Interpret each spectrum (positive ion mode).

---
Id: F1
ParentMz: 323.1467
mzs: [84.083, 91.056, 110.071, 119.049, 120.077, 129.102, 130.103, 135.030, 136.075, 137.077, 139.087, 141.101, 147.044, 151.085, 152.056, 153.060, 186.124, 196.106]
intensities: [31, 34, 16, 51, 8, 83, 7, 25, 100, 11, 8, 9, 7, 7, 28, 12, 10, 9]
Unassigned. Retention time: 3.9 min.

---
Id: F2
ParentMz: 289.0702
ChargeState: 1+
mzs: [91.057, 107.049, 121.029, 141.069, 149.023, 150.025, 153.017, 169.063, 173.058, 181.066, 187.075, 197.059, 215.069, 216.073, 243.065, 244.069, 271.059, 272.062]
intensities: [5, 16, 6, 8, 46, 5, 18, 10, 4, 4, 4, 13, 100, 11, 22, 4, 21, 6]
Composition C15H13O6+; not identified further. Confidence 1.00. Retention time: 4.6 min.
Peak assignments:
107.049 C7H7O+
121.029 C7H5O2+
141.069 C11H9+
149.023 C8H5O3+
181.066 C13H9O+
197.059 C13H9O2+ (C2H4O4 lost)
215.069 C13H11O3+ (C2H2O3 lost)
243.065 C14H11O4+ (CH2O2 lost)
271.059 C15H11O5+ (H2O lost)

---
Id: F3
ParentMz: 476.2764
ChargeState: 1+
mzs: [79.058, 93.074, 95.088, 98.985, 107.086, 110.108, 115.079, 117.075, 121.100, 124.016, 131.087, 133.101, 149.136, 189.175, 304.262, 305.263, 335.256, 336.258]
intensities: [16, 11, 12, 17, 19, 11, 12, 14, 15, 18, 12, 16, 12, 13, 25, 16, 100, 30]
Lipid: LPE 18:3 (C23H42NO7P, [M+H]+). Retention time: 8.1 min.
Peak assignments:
98.985 H4O4P+
107.086 C8H11+
121.100 C9H13+
124.016 C2H7NO3P+
133.101 C10H13+

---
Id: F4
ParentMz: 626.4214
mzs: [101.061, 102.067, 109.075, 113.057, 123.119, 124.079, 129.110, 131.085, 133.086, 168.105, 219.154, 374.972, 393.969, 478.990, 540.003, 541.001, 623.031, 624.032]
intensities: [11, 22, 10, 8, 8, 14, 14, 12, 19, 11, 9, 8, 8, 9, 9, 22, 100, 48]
Unassigned. Retention time: 6.8 min.

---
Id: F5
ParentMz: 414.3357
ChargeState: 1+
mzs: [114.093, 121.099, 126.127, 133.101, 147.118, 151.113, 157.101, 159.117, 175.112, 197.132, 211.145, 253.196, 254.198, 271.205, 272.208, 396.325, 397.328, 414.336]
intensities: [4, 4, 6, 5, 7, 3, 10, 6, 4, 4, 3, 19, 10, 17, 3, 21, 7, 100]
Level 3: C27H43NO2 | [M+H]+ | Solasodine or isomer | CC1C2C(CC3C4CC=C5CC(O)CCC5(C)C4CCC32C)OC12CCC(C)CN2. Class: Lipids and lipid-like molecules > Steroids and steroid derivatives. Retention time: 5.7 min.
Peak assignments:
126.127 C8H16N+
133.101 C10H13+
147.118 C11H15+
151.113 C10H15O+
157.101 C12H13+
159.117 C12H15+
175.112 C12H15O+
197.132 C15H17+
253.196 C19H25+
271.205 C19H27O+
396.325 C27H42NO+ (H2O lost)
414.336 C27H44NO2+ (precursor)

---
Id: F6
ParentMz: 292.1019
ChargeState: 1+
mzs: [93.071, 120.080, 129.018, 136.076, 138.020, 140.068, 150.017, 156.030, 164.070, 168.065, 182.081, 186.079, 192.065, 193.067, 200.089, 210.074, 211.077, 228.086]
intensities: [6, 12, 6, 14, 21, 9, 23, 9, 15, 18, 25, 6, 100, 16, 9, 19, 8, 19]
Ion C11H18NO8+, likely [M+H]+ of C11H17NO8; structure open. Class: Carboxylic acids and derivatives. Confidence 0.97. Retention time: 3.5 min.
Ranked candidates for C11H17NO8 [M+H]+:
CC(C)C(NC(=O)CC(O)(CC(=O)O)C(=O)O)C(=O)O (in silico) (0.10)
CC(C)C(NC(=O)C(O)(CC(=O)O)CC(=O)O)C(=O)O (in silico) (0.08)
none of these (0.82)
Peak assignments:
93.071 C7H9+
129.018 C5H5O4+
136.076 C8H10NO+
156.030 C6H6NO4+
164.070 C9H10NO2+
168.065 C8H10NO3+
182.081 C9H12NO3+
192.065 C10H10NO3+
228.086 C10H14NO5+ (CH2O2 + H2O lost)

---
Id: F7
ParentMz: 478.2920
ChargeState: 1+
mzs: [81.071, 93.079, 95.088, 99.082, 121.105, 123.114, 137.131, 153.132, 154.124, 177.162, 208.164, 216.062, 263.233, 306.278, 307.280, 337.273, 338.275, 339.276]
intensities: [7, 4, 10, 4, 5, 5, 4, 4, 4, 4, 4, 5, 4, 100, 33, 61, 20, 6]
lysophosphatidylethanolamine; LPE 18:2; C23H44NO7P; [M+H]+. The chain is known only by its carbons and double bonds. Retention time: 8.3 min.
Peak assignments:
81.071 C6H9+
216.062 C5H15NO6P+
306.278 C20H36NO+
337.273 C21H37O3+

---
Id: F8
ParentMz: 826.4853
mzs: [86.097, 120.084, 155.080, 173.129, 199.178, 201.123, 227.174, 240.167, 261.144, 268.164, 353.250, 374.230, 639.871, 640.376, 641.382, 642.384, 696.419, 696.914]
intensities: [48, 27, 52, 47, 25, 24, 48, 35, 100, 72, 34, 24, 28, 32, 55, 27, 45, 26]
Not annotated. Retention time: 6.0 min.

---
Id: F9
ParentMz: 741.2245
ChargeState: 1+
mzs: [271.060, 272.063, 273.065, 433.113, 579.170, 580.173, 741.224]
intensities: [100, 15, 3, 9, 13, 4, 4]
Composition C33H41O19+; not identified further. Class: Flavonoids. Confidence 1.00. Retention time: 4.1 min.
Ranked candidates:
Pelargonidin 3-robinobioside-5-glucoside, CC1OC(OCC2OC(Oc3cc4c(OC5OC(CO)C(O)C(O)C5O)cc(O)cc4[o+]c3-c3ccc(O)cc3)C(O)C(O)C2O)C(O)C(O)C1O as [M]+ (0.15)
CC1OC(OC2C(Oc3cc(O)c4c(=O)cc(-c5ccc(OC6OC(CO)C(O)C(O)C6O)cc5)oc4c3)OC(CO)C(O)C2O)C(O)C(O)C1O as [M+H]+ (0.06)
CC1OC(OCC2OC(Oc3cc4c(O)cc(OC5OC(CO)C(O)C(O)C5O)cc4[o+]c3-c3ccc(O)cc3)C(O)C(O)C2O)C(O)C(O)C1O as [M]+ (0.03)
none of these (0.76)
Peak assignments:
271.060 C15H11O5+
433.113 C21H21O10+
579.170 C27H31O14+
741.224 C33H41O19+ (precursor)

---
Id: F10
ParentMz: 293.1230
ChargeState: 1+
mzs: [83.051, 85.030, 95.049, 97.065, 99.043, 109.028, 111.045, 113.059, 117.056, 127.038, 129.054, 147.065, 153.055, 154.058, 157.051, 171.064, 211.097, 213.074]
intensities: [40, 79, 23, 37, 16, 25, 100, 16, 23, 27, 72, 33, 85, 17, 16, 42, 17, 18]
Composition C12H21O8+; not identified further. Confidence 1.00. Retention time: 5.8 min.
Peak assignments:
95.049 C6H7O+
97.065 C6H9O+
99.043 C5H7O2+
109.028 C6H5O2+
111.045 C6H7O2+
113.059 C6H9O2+
117.056 C5H9O3+
127.038 C6H7O3+
129.054 C6H9O3+
147.065 C6H11O4+
153.055 C8H9O3+
157.051 C7H9O4+
211.097 C11H15O4+ (CH6O4 lost)
213.074 C10H13O5+ (C2H8O3 lost)

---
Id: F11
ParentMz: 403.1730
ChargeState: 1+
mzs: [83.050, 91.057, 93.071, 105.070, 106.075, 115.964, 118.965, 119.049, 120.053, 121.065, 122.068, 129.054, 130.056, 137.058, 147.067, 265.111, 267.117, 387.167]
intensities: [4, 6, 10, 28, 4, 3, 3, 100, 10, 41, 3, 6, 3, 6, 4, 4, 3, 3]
Ion C22H27O7+, likely [M+H]+ of C22H26O7; structure open. Class: Benzene and substituted derivatives. Confidence 0.92. Retention time: 7.4 min.
Ranked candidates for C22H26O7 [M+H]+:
Cc1ccc(C2OC3COC(c4ccc(CO)cc4)OC3C(C(O)CO)O2)cc1 (in silico) (0.06)
Cc1ccc(C2OCC3OC(c4ccc(CO)cc4)OC(C(O)CO)C3O2)cc1 (in silico) (0.04)
Cc1ccc(C(=O)OCC(O)C(O)C(O)C2COC(c3ccc(C)cc3)O2)cc1 (in silico) (0.04)
none of these (0.86)
Peak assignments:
83.050 C5H7O+
93.071 C7H9+
105.070 C8H9+
119.049 C8H7O+
121.065 C8H9O+
129.054 C6H9O3+

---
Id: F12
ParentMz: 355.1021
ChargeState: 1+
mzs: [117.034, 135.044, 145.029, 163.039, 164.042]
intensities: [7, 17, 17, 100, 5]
Chlorogenic Acid, C16H18O9, [M+H]+, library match (level 2). SMILES O=C(C=Cc1ccc(O)c(O)c1)OC1CC(O)(C(=O)O)CC(O)C1O The isomer Cryptochlorogenic acid (O=C(C=Cc1ccc(O)c(O)c1)OC1C(O)CC(O)(C(=O)O)CC1O) fits about as well. Retention time: 3.8 min.
Peak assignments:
117.034 C8H5O+
135.044 C8H7O2+
145.029 C9H5O2+
163.039 C9H7O3+

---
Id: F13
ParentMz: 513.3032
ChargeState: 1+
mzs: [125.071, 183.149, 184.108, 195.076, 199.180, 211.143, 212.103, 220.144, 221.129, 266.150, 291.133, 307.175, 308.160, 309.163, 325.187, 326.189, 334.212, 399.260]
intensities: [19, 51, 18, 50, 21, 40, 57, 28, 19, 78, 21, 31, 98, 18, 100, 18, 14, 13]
Ion C23H41N6O7+, likely [M+H]+ of C23H40N6O7; structure open. Class: Polypeptides. Confidence 0.98. Retention time: 4.7 min.
Peak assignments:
125.071 C6H9N2O+
183.149 C10H19N2O+
184.108 C8H14N3O2+
195.076 C9H11N2O3+
199.180 C11H23N2O+
211.143 C11H19N2O2+
212.103 C9H14N3O3+
220.144 C12H18N3O+
221.129 C12H17N2O2+
266.150 C13H20N3O3+
291.133 C15H19N2O4+
308.160 C15H22N3O4+
325.187 C15H25N4O4+
334.212 C18H28N3O3+

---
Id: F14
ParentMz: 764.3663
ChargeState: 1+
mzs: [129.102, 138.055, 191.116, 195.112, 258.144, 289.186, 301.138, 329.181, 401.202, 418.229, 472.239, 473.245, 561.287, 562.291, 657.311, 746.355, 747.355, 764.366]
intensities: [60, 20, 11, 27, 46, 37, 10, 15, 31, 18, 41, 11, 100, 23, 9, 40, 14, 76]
Ion C31H54N7O15+, likely [M+H]+ of C31H53N7O15; structure open. Class: Polypeptides. Confidence 1.00. Retention time: 3.6 min.
Ranked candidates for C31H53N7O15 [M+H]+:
CC(=O)NC1C(O)OC(CO)C(O)C1OC(C)C(=O)NC(C)C(=O)NC(CCC(=O)NC(CCCCN)C(=O)NC(C)C(=O)NC(C)C(=O)O)C(=O)O (0.52)
none of these (0.48)
Peak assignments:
138.055 C7H8NO2+
195.112 C10H15N2O2+
258.144 C11H20N3O4+
657.311 C28H45N6O12+
746.355 C31H52N7O14+ (H2O lost)
764.366 C31H54N7O15+ (precursor)

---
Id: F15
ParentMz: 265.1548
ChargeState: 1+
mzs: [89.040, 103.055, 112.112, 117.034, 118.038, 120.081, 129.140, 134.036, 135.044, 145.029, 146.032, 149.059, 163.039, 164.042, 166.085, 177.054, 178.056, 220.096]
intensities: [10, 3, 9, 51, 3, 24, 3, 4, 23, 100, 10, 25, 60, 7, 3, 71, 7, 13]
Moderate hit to Feruloylputrescine, COc1cc(C=CC(=O)NCCCCN)ccc1O; C14H20N2O3 as [M+H]+. The formula is firmer than the structure. Compound class: Phenylpropanoids and polyketides > Cinnamic acids and derivatives. Retention time: 4.2 min.
Peak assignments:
103.055 C8H7+
117.034 C8H5O+
135.044 C8H7O2+
145.029 C9H5O2+
149.059 C9H9O2+
163.039 C9H7O3+
177.054 C10H9O3+ (C4H12N2 lost)

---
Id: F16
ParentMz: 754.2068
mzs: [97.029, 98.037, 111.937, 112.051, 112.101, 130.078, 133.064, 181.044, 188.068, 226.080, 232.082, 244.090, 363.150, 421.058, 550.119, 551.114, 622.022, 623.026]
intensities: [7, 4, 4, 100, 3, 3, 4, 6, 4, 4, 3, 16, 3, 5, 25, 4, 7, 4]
Not annotated. Retention time: 3.4 min.

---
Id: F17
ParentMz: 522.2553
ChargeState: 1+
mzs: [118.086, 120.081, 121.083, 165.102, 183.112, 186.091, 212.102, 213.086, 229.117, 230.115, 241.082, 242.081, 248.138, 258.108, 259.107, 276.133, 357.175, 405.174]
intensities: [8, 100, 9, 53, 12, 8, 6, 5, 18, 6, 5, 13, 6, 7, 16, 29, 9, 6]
Ion C24H36N5O8+, likely [M+H]+ of C24H35N5O8; structure open. Confidence 1.00. Retention time: 4.3 min.
Ranked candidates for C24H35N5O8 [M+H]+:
CC(C)C(NC(=O)C(CCC(=O)O)NC(=O)C(CCC(N)=O)NC(=O)C(N)Cc1ccccc1)C(=O)O (in silico) (0.21)
none of these (0.79)
Peak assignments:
118.086 C5H12NO2+
165.102 C9H13N2O+
183.112 C9H15N2O2+
186.091 C12H12NO+
212.102 C9H14N3O3+
213.086 C9H13N2O4+
230.115 C9H16N3O4+
241.082 C10H13N2O5+
242.081 C14H12NO3+
248.138 C13H18N3O2+
258.108 C10H16N3O5+
259.107 C14H15N2O3+
276.133 C14H18N3O3+
357.175 C15H25N4O6+
405.174 C19H25N4O6+

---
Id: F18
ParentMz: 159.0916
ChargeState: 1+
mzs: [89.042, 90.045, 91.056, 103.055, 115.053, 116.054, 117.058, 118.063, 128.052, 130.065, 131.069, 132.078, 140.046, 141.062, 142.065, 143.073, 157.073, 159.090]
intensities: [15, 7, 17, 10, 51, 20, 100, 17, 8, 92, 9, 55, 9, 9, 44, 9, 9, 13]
Ion C10H11N2+, likely [M+H]+ of C10H10N2; structure open. Class: Indoles and derivatives. Confidence 0.94. Retention time: 3.1 min.
Ranked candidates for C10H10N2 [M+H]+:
1,2,3,4-tetrahydropyrrolo[2,3-b]indole, c1ccc2c3c([nH]c2c1)NCC3 (0.39)
3-(aziridin-2-yl)-1H-indole, c1ccc2c(C3CN3)c[nH]c2c1 (0.10)
2-(1H-indol-3-yl)ethanimine, N=CCc1c[nH]c2ccccc12 (0.06)
none of these (0.45)
Peak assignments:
103.055 C8H7+ (C2H4N2 lost)
115.053 C9H7+ (CH4N2 lost)
117.058 C8H7N+•
130.065 C9H8N+ (CH3N lost)
142.065 C10H8N+ (NH3 lost)

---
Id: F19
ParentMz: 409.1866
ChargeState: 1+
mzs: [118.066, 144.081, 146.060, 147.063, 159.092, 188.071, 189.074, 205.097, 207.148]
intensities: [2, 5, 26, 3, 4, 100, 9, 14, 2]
Composition C22H25N4O4+; not identified further. Class: Indoles and derivatives. Confidence 0.99. Retention time: 3.1 min.
Ranked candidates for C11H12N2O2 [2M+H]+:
Tryptophan, NC(Cc1c[nH]c2ccccc12)C(=O)O (0.30)
none of these (0.70)
Peak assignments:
144.081 C10H10N+
146.060 C9H8NO+
159.092 C10H11N2+
188.071 C11H10NO2+
205.097 C11H13N2O2+

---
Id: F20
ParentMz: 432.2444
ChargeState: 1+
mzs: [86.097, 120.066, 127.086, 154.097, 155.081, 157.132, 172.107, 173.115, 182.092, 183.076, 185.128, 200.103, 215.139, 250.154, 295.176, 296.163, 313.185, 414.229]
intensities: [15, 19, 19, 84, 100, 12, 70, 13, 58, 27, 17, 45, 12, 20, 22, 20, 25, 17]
Ion C18H34N5O7+, likely [M+H]+ of C18H33N5O7; structure open. Confidence 0.96. Retention time: 3.5 min.
Ranked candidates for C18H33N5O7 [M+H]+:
CC(C)CC(NC(=O)C(C)NC(=O)C(N)CCC(N)=O)C(=O)NC(C(=O)O)C(C)O (in silico) (0.12)
CCC(C)C(NC(=O)C(C)NC(=O)C(N)CCC(N)=O)C(=O)NC(C(=O)O)C(C)O (in silico) (0.04)
none of these (0.84)
Peak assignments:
86.097 C5H12N+
127.086 C6H11N2O+
154.097 C7H12N3O+
155.081 C7H11N2O2+
172.107 C7H14N3O2+
182.092 C8H12N3O2+
183.076 C8H11N2O3+
185.128 C9H17N2O2+
200.103 C8H14N3O3+
215.139 C10H19N2O3+
250.154 C13H20N3O2+

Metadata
Source: Solanum tuberosum
Acquired on: maXis Impact
Strain: All Red
Flesh color: Red
Treatment: Baked
Material: potato tuber
Method: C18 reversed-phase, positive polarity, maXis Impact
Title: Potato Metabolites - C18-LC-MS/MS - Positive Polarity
Tags: Potato metabolites
